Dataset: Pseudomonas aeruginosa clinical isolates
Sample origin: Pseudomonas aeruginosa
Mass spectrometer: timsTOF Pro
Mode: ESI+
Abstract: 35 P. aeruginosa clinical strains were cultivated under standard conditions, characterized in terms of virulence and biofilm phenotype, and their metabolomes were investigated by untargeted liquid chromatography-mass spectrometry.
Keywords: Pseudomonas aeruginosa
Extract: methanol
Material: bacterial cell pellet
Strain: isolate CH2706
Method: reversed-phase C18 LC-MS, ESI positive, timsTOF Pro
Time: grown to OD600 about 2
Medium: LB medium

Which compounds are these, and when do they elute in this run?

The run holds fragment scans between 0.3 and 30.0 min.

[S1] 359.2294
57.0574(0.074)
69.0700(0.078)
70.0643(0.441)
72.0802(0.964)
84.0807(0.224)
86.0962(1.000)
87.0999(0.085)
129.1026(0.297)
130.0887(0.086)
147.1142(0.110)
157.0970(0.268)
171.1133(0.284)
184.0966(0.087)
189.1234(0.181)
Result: Ion C16H31N4O5+, likely [M+H]+ of C16H30N4O5; structure open. Class: Polypeptides. RT 404 s.
Structure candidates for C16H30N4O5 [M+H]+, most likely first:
  CCC(C)C(N)C(=O)NCC(=O)NC(C(=O)NC(C)C(=O)O)C(C)C (in silico), p=15%
  CC(C)CC(N)C(=O)NCC(=O)NC(C(=O)NC(C)C(=O)O)C(C)C (in silico), p=3%
  something else, p=82%
Fragment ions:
  69.0700 = C5H9+
  70.0643 = C4H8N+
  72.0802 = C4H10N+
  84.0807 = C5H10N+
  86.0962 = C5H12N+
  129.1026 = C6H13N2O+
  157.0970 = C7H13N2O2+
  171.1133 = C8H15N2O2+
  184.0966 = C9H14NO3+
  189.1234 = C8H17N2O3+

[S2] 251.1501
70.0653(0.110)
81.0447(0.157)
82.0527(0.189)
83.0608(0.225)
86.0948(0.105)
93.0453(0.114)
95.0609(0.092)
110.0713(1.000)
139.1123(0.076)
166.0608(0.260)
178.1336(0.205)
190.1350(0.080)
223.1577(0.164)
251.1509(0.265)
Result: Ion formula C12H19N4O2+; adduct and structure open. Class: Carboxylic acids and derivatives. RT 198 s.
Fragment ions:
  70.0653 = C4H8N+
  81.0447 = C4H5N2+
  83.0608 = C4H7N2+
  93.0453 = C5H5N2+
  95.0609 = C5H7N2+
  110.0713 = C5H8N3+
  139.1123 = C9H15O+
  166.0608 = C7H8N3O2+
  178.1336 = C10H16N3+
  190.1350 = C11H16N3+
  251.1509 = precursor

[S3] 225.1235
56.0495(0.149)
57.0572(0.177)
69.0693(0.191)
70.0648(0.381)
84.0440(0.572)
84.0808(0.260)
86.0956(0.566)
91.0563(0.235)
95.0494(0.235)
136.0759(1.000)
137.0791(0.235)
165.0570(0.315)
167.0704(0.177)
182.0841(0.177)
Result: Ion formula C11H17N2O3+; adduct and structure open. RT 387 s.
Fragment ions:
  56.0495 = C3H6N+
  69.0693 = C5H9+
  70.0648 = C4H8N+
  84.0440 = C4H6NO+
  84.0808 = C5H10N+
  86.0956 = C5H12N+
  95.0494 = C6H7O+
  136.0759 = C8H10NO+
  167.0704 = C9H11O3+

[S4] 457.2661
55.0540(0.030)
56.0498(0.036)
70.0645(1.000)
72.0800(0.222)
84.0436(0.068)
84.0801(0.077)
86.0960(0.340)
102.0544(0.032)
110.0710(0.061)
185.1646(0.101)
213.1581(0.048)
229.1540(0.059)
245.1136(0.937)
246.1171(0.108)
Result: Ion formula C21H37N4O7+; adduct and structure open. Class: Polypeptides. RT 411 s.
Fragment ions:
  70.0645 = C4H8N+
  72.0800 = C4H10N+
  84.0436 = C4H6NO+
  84.0801 = C5H10N+
  86.0960 = C5H12N+
  110.0710 = C5H8N3+
  185.1646 = C10H21N2O+
  229.1540 = C11H21N2O3+
  245.1136 = C10H17N2O5+

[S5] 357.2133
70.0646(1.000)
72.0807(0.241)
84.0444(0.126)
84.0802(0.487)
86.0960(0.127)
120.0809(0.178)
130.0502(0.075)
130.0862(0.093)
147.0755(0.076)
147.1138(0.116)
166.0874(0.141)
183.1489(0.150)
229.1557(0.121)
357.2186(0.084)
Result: Ion C16H29N4O5+, likely [M+H]+ of C16H28N4O5; structure open. RT 215 s.
Structure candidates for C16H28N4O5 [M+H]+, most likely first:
  PyroGlu-Val-Lys, CC(C)C(NC(=O)C1CCC(=O)N1)C(=O)NC(CCCCN)C(=O)O, p=22%
  something else, p=78%
Fragment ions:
  70.0646 = C4H8N+
  72.0807 = C4H10N+
  84.0444 = C4H6NO+
  84.0802 = C5H10N+
  86.0960 = C5H12N+
  120.0809 = C8H10N+
  130.0502 = C5H8NO3+
  130.0862 = C6H12NO2+
  147.1138 = C6H15N2O2+
  183.1489 = C10H19N2O+
  229.1557 = C11H21N2O3+

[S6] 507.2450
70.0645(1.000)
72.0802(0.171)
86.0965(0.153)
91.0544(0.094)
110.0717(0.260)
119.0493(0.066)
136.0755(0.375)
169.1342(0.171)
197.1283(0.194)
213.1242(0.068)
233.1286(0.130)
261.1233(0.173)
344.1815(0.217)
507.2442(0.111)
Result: Ion C24H35N4O8+, likely [M+H]+ of C24H34N4O8; structure open. Class: Polypeptides. RT 406 s.
Structure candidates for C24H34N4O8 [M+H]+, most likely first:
  CC(C)C(NC(=O)C1CCCN1C(=O)C(N)Cc1ccc(O)cc1)C(=O)NC(CCC(=O)O)C(=O)O (in silico), p=13%
  something else, p=87%
Fragment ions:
  70.0645 = C4H8N+
  72.0802 = C4H10N+
  86.0965 = C5H12N+
  91.0544 = C7H7+
  110.0717 = C5H8N3+
  119.0493 = C8H7O+
  136.0755 = C8H10NO+
  169.1342 = C9H17N2O+
  197.1283 = C10H17N2O2+
  213.1242 = C10H17N2O3+
  233.1286 = C13H17N2O2+
  261.1233 = C14H17N2O3+
  344.1815 = C15H26N3O6+
  507.2442 = precursor

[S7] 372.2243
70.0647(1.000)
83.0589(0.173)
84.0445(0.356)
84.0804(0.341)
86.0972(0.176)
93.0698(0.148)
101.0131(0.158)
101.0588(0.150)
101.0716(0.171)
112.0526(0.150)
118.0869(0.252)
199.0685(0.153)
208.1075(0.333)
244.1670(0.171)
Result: Ion C16H30N5O5+, likely [M+H]+ of C16H29N5O5; structure open. RT 171 s.
Structure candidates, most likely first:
  Gln-Pro-Lys, NCCCCC(NC(=O)C1CCCN1C(=O)C(N)CCC(N)=O)C(=O)O as [M+H]+, p=44%
  PyroGlu-Pro-Lys, NCCCCC(NC(=O)C1CCCN1C(=O)C1CCC(=O)N1)C(=O)O as [M+NH4]+, p=4%
  something else, p=52%
Fragment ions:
  70.0647 = C4H8N+
  84.0445 = C4H6NO+
  84.0804 = C5H10N+
  86.0972 = C5H12N+
  93.0698 = C7H9+
  101.0716 = C4H9N2O+
  118.0869 = C5H12NO2+
  208.1075 = C10H14N3O2+

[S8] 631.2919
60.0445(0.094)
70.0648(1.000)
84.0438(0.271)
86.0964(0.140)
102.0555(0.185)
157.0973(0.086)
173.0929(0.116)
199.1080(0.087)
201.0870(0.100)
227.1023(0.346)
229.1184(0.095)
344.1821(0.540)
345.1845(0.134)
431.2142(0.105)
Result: Ion C26H43N6O12+, likely [M+H]+ of C26H42N6O12; structure open. Class: Polypeptides. RT 398 s.
Fragment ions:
  60.0445 = C2H6NO+
  70.0648 = C4H8N+
  84.0438 = C4H6NO+
  86.0964 = C5H12N+
  102.0555 = C4H8NO2+
  157.0973 = C7H13N2O2+
  173.0929 = C7H13N2O3+
  199.1080 = C9H15N2O3+
  201.0870 = C8H13N2O4+
  227.1023 = C10H15N2O4+
  229.1184 = C10H17N2O4+
  344.1821 = C15H26N3O6+

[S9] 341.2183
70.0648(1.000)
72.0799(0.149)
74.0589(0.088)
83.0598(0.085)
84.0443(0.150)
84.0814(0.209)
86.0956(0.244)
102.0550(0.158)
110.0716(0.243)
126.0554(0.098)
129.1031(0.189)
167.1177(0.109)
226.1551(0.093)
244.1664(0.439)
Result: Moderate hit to prolylprolyllysine, NCCCCC(NC(=O)C1CCCN1C(=O)C1CCCN1)C(=O)O; C16H28N4O4 as [M+H]+. The formula is firmer than the structure. Class: Polypeptides. RT 345 s.
Fragment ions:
  70.0648 = C4H8N+
  72.0799 = C4H10N+
  84.0443 = C4H6NO+
  84.0814 = C5H10N+
  86.0956 = C5H12N+
  110.0716 = C5H8N3+
  126.0554 = C6H8NO2+
  129.1031 = C6H13N2O+
  167.1177 = C9H15N2O+
  226.1551 = C11H20N3O2+
  244.1664 = C11H22N3O3+

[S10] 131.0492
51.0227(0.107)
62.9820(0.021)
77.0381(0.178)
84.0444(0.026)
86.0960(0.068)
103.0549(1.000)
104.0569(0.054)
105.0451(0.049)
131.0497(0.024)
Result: Ion formula C9H7O+; adduct and structure open. RT 218 s.
Fragment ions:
  51.0227 = C4H3+
  77.0381 = C6H5+
  103.0549 = C8H7+
  131.0497 = precursor

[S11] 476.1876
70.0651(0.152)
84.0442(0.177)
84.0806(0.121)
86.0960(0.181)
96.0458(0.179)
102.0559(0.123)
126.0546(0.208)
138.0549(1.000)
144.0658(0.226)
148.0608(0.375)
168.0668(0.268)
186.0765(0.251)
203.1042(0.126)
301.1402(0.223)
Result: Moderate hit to (anNAM)-Ae, CC(=O)NC1C2OCC(O2)C(O)C1OC(C)C(=O)NC(C)C(=O)NC(CCC(=O)O)C(=O)O; C19H29N3O11 as [M+H]+. The formula is firmer than the structure. RT 388 s.
Fragment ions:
  84.0806 = C5H10N+
  102.0559 = C4H8NO2+
  126.0546 = C6H8NO2+
  138.0549 = C7H8NO2+
  144.0658 = C6H10NO3+
  148.0608 = C5H10NO4+
  186.0765 = C8H12NO4+
  301.1402 = C13H21N2O6+

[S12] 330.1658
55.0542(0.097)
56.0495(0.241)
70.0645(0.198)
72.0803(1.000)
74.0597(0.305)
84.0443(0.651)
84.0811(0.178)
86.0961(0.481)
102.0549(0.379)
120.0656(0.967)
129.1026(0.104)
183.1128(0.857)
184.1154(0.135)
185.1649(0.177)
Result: Ion formula C14H24N3O6+; adduct and structure open. RT 357 s.
Fragment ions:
  55.0542 = C4H7+
  56.0495 = C3H6N+
  70.0645 = C4H8N+
  72.0803 = C4H10N+
  74.0597 = C3H8NO+
  84.0443 = C4H6NO+
  84.0811 = C5H10N+
  86.0961 = C5H12N+
  102.0549 = C4H8NO2+
  120.0656 = C4H10NO3+
  129.1026 = C6H13N2O+
  183.1128 = C9H15N2O2+
  185.1649 = C10H21N2O+

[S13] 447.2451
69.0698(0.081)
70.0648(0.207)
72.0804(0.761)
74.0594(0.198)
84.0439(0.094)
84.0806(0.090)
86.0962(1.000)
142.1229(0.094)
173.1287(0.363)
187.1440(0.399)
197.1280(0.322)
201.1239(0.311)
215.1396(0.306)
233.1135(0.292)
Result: Ion C19H35N4O8+, likely [M+H]+ of C19H34N4O8; structure open. RT 398 s.
Structure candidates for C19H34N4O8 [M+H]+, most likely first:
  CCC(C)C(N)C(=O)NC(C(=O)NC(C(=O)NC(CC(=O)O)C(=O)O)C(C)C)C(C)O (in silico), p=14%
  something else, p=86%
Fragment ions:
  69.0698 = C5H9+
  70.0648 = C4H8N+
  72.0804 = C4H10N+
  74.0594 = C3H8NO+
  84.0439 = C4H6NO+
  84.0806 = C5H10N+
  86.0962 = C5H12N+
  142.1229 = C8H16NO+
  173.1287 = C8H17N2O2+
  187.1440 = C9H19N2O2+
  197.1280 = C10H17N2O2+
  201.1239 = C9H17N2O3+
  215.1396 = C10H19N2O3+
  233.1135 = C9H17N2O5+

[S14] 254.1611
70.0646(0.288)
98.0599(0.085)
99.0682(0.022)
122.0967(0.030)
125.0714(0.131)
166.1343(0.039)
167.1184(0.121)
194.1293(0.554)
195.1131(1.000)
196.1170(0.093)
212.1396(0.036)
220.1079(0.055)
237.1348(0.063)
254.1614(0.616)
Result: Ion formula C11H20N5O2+; adduct and structure open. Class: Carboxylic acids and derivatives. RT 178 s.
Fragment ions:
  70.0646 = C4H8N+
  98.0599 = C5H8NO+
  125.0714 = C6H9N2O+
  167.1184 = C9H15N2O+
  194.1293 = C10H16N3O+
  195.1131 = C10H15N2O2+
  237.1348 = C11H17N4O2+
  254.1614 = precursor

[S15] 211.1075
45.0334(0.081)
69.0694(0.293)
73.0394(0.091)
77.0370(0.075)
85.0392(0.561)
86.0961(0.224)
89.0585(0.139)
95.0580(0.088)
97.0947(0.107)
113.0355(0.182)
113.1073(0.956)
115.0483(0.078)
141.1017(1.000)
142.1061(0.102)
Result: Ion formula C10H15N2O3+; adduct and structure open. RT 341 s.
Structure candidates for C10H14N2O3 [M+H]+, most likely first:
  1-acetyl-3-(2-methylpropylidene)piperazine-2,5-dione, CC(=O)N1CC(=O)NC(=CC(C)C)C1=O, p=15%
  something else, p=85%
Fragment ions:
  45.0334 = C2H5O+
  69.0694 = C5H9+
  73.0394 = C2H5N2O+
  85.0392 = C3H5N2O+
  86.0961 = C5H12N+
  113.0355 = C4H5N2O2+
  113.1073 = C6H13N2+
  141.1017 = C7H13N2O+

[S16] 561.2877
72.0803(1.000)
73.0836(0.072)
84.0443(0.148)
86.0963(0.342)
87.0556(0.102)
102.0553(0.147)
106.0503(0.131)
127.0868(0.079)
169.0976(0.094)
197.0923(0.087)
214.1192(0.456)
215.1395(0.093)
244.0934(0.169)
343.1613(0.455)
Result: Ion C23H41N6O10+, likely [M+H]+ of C23H40N6O10; structure open. Class: Carboxylic acids and derivatives. RT 378 s.
Fragment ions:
  72.0803 = C4H10N+
  84.0443 = C4H6NO+
  86.0963 = C5H12N+
  87.0556 = C3H7N2O+
  102.0553 = C4H8NO2+
  106.0503 = C3H8NO3+
  127.0868 = C6H11N2O+
  169.0976 = C8H13N2O2+
  197.0923 = C9H13N2O3+
  214.1192 = C9H16N3O3+
  215.1395 = C10H19N2O3+
  244.0934 = C9H14N3O5+

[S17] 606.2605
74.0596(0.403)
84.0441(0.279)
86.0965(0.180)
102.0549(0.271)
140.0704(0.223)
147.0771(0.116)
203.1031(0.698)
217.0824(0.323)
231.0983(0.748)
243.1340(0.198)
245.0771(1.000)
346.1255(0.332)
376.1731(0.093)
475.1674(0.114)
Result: Ion C24H40N5O13+, likely [M+H]+ of C24H39N5O13; structure open. RT 411 s.
Fragment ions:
  74.0596 = C3H8NO+
  84.0441 = C4H6NO+
  86.0965 = C5H12N+
  102.0549 = C4H8NO2+
  140.0704 = C7H10NO2+
  147.0771 = C5H11N2O3+
  203.1031 = C8H15N2O4+
  217.0824 = C8H13N2O5+
  231.0983 = C9H15N2O5+
  243.1340 = C11H19N2O4+
  245.0771 = C9H13N2O6+
  346.1255 = C13H20N3O8+
  475.1674 = C18H27N4O11+

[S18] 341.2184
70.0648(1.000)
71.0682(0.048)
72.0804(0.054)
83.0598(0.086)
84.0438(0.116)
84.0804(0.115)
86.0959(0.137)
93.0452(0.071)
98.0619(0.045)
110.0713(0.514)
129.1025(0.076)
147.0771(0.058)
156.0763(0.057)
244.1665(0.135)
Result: Ion C16H29N4O4+, likely [M+H]+ of C16H28N4O4; structure open. RT 380 s.
Fragment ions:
  70.0648 = C4H8N+
  72.0804 = C4H10N+
  83.0598 = C4H7N2+
  84.0438 = C4H6NO+
  84.0804 = C5H10N+
  86.0959 = C5H12N+
  93.0452 = C5H5N2+
  110.0713 = C5H8N3+
  129.1025 = C6H13N2O+
  147.0771 = C5H11N2O3+
  156.0763 = C6H10N3O2+
  244.1665 = C11H22N3O3+

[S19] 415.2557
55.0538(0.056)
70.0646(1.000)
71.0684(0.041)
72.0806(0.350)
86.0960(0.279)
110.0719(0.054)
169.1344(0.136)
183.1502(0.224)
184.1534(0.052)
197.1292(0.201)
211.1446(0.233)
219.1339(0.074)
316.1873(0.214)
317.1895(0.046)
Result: Ion C19H35N4O6+, likely [M+H]+ of C19H34N4O6; structure open. Class: Polypeptides. RT 398 s.
Structure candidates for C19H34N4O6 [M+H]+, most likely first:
  CC(C)CC(NC(=O)C1CCCN1C(=O)C(N)C(C)C)C(=O)NC(CO)C(=O)O (in silico), p=8%
  CCC(C)C(NC(=O)C1CCCN1C(=O)C(N)C(C)C)C(=O)NC(CO)C(=O)O (in silico), p=6%
  something else, p=86%
Fragment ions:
  55.0538 = C4H7+
  70.0646 = C4H8N+
  72.0806 = C4H10N+
  86.0960 = C5H12N+
  110.0719 = C5H8N3+
  169.1344 = C9H17N2O+
  183.1502 = C10H19N2O+
  197.1292 = C10H17N2O2+
  211.1446 = C11H19N2O2+
  219.1339 = C9H19N2O4+
  316.1873 = C14H26N3O5+

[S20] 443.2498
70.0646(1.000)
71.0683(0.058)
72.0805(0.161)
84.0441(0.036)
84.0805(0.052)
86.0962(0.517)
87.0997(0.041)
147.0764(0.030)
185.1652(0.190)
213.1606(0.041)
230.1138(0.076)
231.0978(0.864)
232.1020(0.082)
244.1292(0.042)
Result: Ion C20H35N4O7+, likely [M+H]+ of C20H34N4O7; structure open. RT 386 s.
Fragment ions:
  70.0646 = C4H8N+
  72.0805 = C4H10N+
  84.0805 = C5H10N+
  86.0962 = C5H12N+
  185.1652 = C10H21N2O+
  213.1606 = C11H21N2O2+
  230.1138 = C9H16N3O4+
  231.0978 = C9H15N2O5+
  244.1292 = C10H18N3O4+

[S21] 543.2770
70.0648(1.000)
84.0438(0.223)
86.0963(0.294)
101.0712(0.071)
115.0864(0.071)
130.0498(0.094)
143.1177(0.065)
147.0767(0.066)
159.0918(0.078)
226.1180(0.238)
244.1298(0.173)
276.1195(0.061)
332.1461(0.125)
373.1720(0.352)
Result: Ion C23H39N6O9+, likely [M+H]+ of C23H38N6O9; structure open. RT 401 s.
Structure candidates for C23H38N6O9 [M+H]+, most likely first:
  CCC(C)C(NC(=O)CN)C(=O)N1CCCC1C(=O)NC(CCC(N)=O)C(=O)NC(CCC(=O)O)C(=O)O (in silico), p=10%
  CC(C)CC(NC(=O)CN)C(=O)N1CCCC1C(=O)NC(CCC(N)=O)C(=O)NC(CCC(=O)O)C(=O)O (in silico), p=7%
  something else, p=83%
Fragment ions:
  70.0648 = C4H8N+
  84.0438 = C4H6NO+
  86.0963 = C5H12N+
  101.0712 = C4H9N2O+
  115.0864 = C5H11N2O+
  130.0498 = C5H8NO3+
  143.1177 = C7H15N2O+
  147.0767 = C5H11N2O3+
  159.0918 = C10H11N2+
  226.1180 = C10H16N3O3+
  244.1298 = C10H18N3O4+
  276.1195 = C10H18N3O6+
  332.1461 = C13H22N3O7+
  373.1720 = C15H25N4O7+

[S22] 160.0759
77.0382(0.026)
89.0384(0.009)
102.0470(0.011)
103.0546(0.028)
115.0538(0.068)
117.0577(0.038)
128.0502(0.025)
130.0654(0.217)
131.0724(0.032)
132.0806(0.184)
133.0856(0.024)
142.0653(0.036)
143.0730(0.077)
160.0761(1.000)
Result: Ion formula C10H10NO+; adduct and structure open. Class: Quinolines and derivatives. RT 274 s.
Fragment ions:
  77.0382 = C6H5+
  89.0384 = C7H5+
  103.0546 = C8H7+
  115.0538 = C9H7+
  117.0577 = C8H7N+•
  128.0502 = C9H6N+
  130.0654 = C9H8N+
  131.0724 = C9H9N+•
  132.0806 = C9H10N+
  142.0653 = C10H8N+
  143.0730 = C10H9N+•
  160.0761 = precursor

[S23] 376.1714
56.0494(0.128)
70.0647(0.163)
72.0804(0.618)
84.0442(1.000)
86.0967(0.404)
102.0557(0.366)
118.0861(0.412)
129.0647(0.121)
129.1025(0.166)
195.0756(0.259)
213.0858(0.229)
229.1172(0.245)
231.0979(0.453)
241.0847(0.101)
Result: Ion C15H26N3O8+, likely [M+H]+ of C15H25N3O8; structure open. RT 297 s.
Fragment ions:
  56.0494 = C3H6N+
  70.0647 = C4H8N+
  72.0804 = C4H10N+
  84.0442 = C4H6NO+
  86.0967 = C5H12N+
  102.0557 = C4H8NO2+
  118.0861 = C5H12NO2+
  129.1025 = C6H13N2O+
  231.0979 = C9H15N2O5+
  241.0847 = C13H11N3O2+•

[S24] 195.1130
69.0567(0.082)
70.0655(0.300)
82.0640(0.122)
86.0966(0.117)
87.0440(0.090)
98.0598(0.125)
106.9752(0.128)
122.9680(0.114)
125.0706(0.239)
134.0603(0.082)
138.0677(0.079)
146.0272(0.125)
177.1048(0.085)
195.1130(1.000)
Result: Ion formula C10H15N2O2+; adduct and structure open. RT 261 s.
Structure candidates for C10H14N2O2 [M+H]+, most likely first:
  O=C1C2CCCN2C(=O)C2CCCN12, p=34%
  3,6-dicyclopropylpiperazine-2,5-dione, O=C1NC(C2CC2)C(=O)NC1C1CC1, p=4%
  something else, p=62%
Fragment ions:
  70.0655 = C4H8N+
  86.0966 = C5H12N+
  87.0440 = C4H7O2+
  98.0598 = C5H8NO+
  125.0706 = C6H9N2O+
  134.0603 = C8H8NO+
  138.0677 = C8H10O2+•
  195.1130 = precursor

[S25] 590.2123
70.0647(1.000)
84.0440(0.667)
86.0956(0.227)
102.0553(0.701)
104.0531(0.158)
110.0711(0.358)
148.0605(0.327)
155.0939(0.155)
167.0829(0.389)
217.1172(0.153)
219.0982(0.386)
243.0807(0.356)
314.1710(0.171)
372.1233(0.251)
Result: Ion C23H36N5O11S+, likely [M+H]+ of C23H35N5O11S; structure open. Class: Polypeptides. RT 411 s.
Structure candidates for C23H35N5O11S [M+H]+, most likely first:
  CSCCC(NC(=O)C1CCC(=O)N1)C(=O)NC(CCC(=O)O)C(=O)NC(C)C(=O)NC(CCC(=O)O)C(=O)O (in silico), p=22%
  something else, p=78%
Fragment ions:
  70.0647 = C4H8N+
  84.0440 = C4H6NO+
  86.0956 = C5H12N+
  102.0553 = C4H8NO2+
  104.0531 = C4H10NS+
  110.0711 = C5H8N3+
  148.0605 = C5H10NO4+
  219.0982 = C8H15N2O5+
  314.1710 = C14H24N3O5+
  372.1233 = C15H22N3O6S+

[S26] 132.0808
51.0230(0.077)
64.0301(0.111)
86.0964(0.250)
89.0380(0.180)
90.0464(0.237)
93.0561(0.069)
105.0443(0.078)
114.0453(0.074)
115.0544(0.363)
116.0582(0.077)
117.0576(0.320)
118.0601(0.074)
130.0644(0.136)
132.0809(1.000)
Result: Ion formula C9H10N+; adduct and structure open. RT 365 s.
Fragment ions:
  51.0230 = C4H3+
  64.0301 = C5H4+•
  89.0380 = C7H5+
  90.0464 = C7H6+•
  115.0544 = C9H7+
  117.0576 = C8H7N+•
  132.0809 = precursor

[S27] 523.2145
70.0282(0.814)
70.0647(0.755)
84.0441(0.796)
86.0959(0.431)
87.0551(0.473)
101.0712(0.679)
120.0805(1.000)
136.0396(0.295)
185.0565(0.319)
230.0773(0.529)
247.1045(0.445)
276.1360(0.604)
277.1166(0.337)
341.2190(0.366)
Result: Ion C22H31N6O9+, likely [M+H]+ of C22H30N6O9; structure open. Class: Polypeptides. RT 397 s.
Structure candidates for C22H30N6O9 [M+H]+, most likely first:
  NC(=O)CCC(NC(=O)C(CC(=O)O)NC(=O)C(N)CC(N)=O)C(=O)NC(Cc1ccccc1)C(=O)O (in silico), p=8%
  NC(=O)CCC(NC(=O)C(CC(N)=O)NC(=O)C(N)CC(=O)O)C(=O)NC(Cc1ccccc1)C(=O)O (in silico), p=5%
  something else, p=87%
Fragment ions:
  70.0282 = C3H4NO+
  70.0647 = C4H8N+
  84.0441 = C4H6NO+
  86.0959 = C5H12N+
  87.0551 = C3H7N2O+
  101.0712 = C4H9N2O+
  120.0805 = C8H10N+
  136.0396 = C7H6NO2+
  230.0773 = C8H12N3O5+
  247.1045 = C8H15N4O5+
  276.1360 = C16H20O4+•

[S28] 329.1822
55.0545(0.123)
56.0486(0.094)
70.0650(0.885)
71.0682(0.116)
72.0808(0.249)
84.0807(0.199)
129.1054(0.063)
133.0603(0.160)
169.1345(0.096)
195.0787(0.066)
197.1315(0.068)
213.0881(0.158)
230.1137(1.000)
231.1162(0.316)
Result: Ion C14H25N4O5+, likely [M+H]+ of C14H24N4O5; structure open. RT 175 s.
Structure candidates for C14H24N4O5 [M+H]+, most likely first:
  Val-Pro-Asn, CC(C)C(N)C(=O)N1CCCC1C(=O)NC(CC(N)=O)C(=O)O, p=59%
  something else, p=41%
Fragment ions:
  55.0545 = C4H7+
  56.0486 = C3H6N+
  70.0650 = C4H8N+
  72.0808 = C4H10N+
  84.0807 = C5H10N+
  133.0603 = C4H9N2O3+
  169.1345 = C9H17N2O+
  213.0881 = C9H13N2O4+
  230.1137 = C9H16N3O4+

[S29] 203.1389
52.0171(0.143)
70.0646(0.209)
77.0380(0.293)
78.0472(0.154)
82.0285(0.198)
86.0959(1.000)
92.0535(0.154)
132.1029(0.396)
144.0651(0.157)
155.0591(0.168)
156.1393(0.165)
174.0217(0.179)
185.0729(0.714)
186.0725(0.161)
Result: Ion formula C9H19N2O3+; adduct and structure open. RT 215 s.
Structure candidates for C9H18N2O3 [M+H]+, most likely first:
  Ala-Leu, CC(C)CC(NC(=O)C(C)N)C(=O)O, p=26%
  H-Beta-Ala-Leu-OH, CC(C)CC(NC(=O)CCN)C(=O)O, p=8%
  Ala-Ile, CCC(C)C(NC(=O)C(C)N)C(=O)O, p=7%
  2-(3-aminopropanoylamino)-3-methylpentanoic acid, CCC(C)C(NC(=O)CCN)C(=O)O, p=7%
  something else, p=52%
Fragment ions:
  70.0646 = C4H8N+
  77.0380 = C6H5+
  78.0472 = C6H6+•
  82.0285 = C4H4NO+
  86.0959 = C5H12N+
  132.1029 = C6H14NO2+
  144.0651 = C6H10NO3+

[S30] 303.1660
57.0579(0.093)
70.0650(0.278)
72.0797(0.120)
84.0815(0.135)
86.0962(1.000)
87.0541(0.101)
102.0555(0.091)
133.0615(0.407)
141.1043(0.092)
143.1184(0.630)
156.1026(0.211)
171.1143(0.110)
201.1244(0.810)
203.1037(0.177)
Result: Ion C12H23N4O5+, likely [M+H]+ of C12H22N4O5; structure open. Class: Polypeptides. RT 173 s.
Structure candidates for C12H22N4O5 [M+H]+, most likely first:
  Gly-Leu-Asn, CC(C)CC(NC(=O)CN)C(=O)NC(CC(N)=O)C(=O)O, p=11%
  something else, p=89%
Fragment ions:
  70.0650 = C4H8N+
  84.0815 = C5H10N+
  86.0962 = C5H12N+
  102.0555 = C4H8NO2+
  133.0615 = C4H9N2O3+
  143.1184 = C7H15N2O+
  156.1026 = C8H14NO2+
  201.1244 = C9H17N2O3+
  203.1037 = C8H15N2O4+

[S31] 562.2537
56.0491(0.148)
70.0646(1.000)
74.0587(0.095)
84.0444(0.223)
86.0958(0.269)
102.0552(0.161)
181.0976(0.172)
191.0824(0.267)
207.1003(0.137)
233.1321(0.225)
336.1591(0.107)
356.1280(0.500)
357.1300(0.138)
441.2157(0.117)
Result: Ion C23H40N5O9S+, likely [M+H]+ of C23H39N5O9S; structure open. Class: Polypeptides. RT 408 s.
Fragment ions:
  56.0491 = C3H6N+
  70.0646 = C4H8N+
  84.0444 = C4H6NO+
  86.0958 = C5H12N+
  102.0552 = C4H8NO2+
  181.0976 = C9H13N2O2+
  191.0824 = C10H11N2O2+
  207.1003 = C10H13N3O2+•
  356.1280 = C15H22N3O5S+

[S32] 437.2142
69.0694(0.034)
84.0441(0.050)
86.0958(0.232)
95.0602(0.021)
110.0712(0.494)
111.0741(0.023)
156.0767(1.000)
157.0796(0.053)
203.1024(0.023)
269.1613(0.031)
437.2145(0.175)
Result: Ion formula C19H29N6O6+; adduct and structure open. Class: Polypeptides. RT 356 s.
Fragment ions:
  84.0441 = C4H6NO+
  86.0958 = C5H12N+
  110.0712 = C5H8N3+
  156.0767 = C6H10N3O2+
  437.2145 = precursor
